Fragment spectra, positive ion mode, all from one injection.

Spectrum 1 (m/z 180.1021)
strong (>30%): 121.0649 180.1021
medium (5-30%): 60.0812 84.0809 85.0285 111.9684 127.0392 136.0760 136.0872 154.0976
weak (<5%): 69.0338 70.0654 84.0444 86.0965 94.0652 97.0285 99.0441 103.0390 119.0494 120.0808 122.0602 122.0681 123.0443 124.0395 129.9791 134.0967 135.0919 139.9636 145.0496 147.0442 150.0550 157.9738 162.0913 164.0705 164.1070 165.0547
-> Composition C10H14NO2+; not identified further. tR 0.5 min.
Peak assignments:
- 180.1021: C10H14NO2+ precursor
- 164.0705: C9H10NO2+ loss of CH4
- 162.0913: C10H12NO+ loss of H2O
- 150.0550: C8H8NO2+ loss of C2H6
- 136.0760: C8H10NO+ loss of C2H4O
- 134.0967: C9H12N+ loss of CH2O2
- 124.0395: C6H6NO2+ loss of C4H8
- 123.0443: C7H7O2+ loss of C3H7N
- 122.0602: C7H8NO+ loss of C3H6O
- 121.0649: C8H9O+ loss of C2H5NO
- 119.0494: C8H7O+ loss of C2H7NO
- 99.0441: C5H7O2+ loss of C5H7N
- 97.0285: C5H5O2+ loss of C5H9N
- 94.0652: C6H8N+ loss of C4H6O2
- 85.0285: C4H5O2+ loss of C6H9N
- 84.0809: C5H10N+ loss of C5H4O2
- 84.0444: C4H6NO+ loss of C6H8O
- 70.0654: C4H8N+
- 69.0338: C4H5O+
- 60.0812: C3H10N+

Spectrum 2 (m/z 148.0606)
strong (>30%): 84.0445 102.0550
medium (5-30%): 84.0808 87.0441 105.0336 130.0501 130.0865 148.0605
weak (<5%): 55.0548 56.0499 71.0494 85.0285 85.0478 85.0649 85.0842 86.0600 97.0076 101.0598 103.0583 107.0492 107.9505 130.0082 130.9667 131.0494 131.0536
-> glutamic acid, C5H9NO4, [M+H]+, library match (level 2). SMILES NC(CCC(=O)O)C(=O)O. Compound class: Organic acids and derivatives / Carboxylic acids and derivatives. tR 0.5 min.
Peak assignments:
- 148.0605: C5H10NO4+ precursor
- 130.0501: C5H8NO3+ loss of H2O
- 102.0550: C4H8NO2+ loss of CH2O2
- 85.0285: C4H5O2+ loss of CH5NO2
- 84.0445: C4H6NO+ loss of CH2O2 + H2O
- 56.0499: C3H6N+ loss of C2H4O4

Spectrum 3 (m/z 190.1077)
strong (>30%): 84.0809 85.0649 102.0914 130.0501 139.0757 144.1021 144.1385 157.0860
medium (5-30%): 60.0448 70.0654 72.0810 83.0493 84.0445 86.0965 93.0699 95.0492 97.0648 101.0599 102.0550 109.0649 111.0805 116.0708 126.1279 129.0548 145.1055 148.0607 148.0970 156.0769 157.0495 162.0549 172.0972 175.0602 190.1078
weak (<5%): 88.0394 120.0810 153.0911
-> Composition C8H16NO4+; not identified further. Likely class: Carboxylic acids and derivatives. tR 0.5 min.
Peak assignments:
- 190.1078: C8H16NO4+ precursor
- 172.0972: C8H14NO3+ loss of H2O
- 148.0970: C6H14NO3+ loss of C2H2O
- 148.0607: C5H10NO4+ loss of C3H6
- 144.1021: C7H14NO2+ loss of CH2O2
- 130.0501: C5H8NO3+ loss of C3H8O
- 129.0548: C6H9O3+ loss of C2H7NO
- 116.0708: C5H10NO2+ loss of C3H6O2
- 111.0805: C7H11O+ loss of CH5NO3
- 109.0649: C7H9O+ loss of CH7NO3
- 102.0914: C5H12NO+ loss of C3H4O3
- 102.0550: C4H8NO2+ loss of C4H8O2
- 101.0599: C5H9O2+ loss of C3H7NO2
- 97.0648: C6H9O+ loss of C2H7NO3
- 95.0492: C6H7O+ loss of C2H9NO3
- 93.0699: C7H9+ loss of CH7NO4
- 88.0394: C3H6NO2+
- 86.0965: C5H12N+
- 85.0649: C5H9O+
- 84.0809: C5H10N+
- 84.0445: C4H6NO+
- 83.0493: C5H7O+
- 72.0810: C4H10N+
- 70.0654: C4H8N+
- 60.0448: C2H6NO+
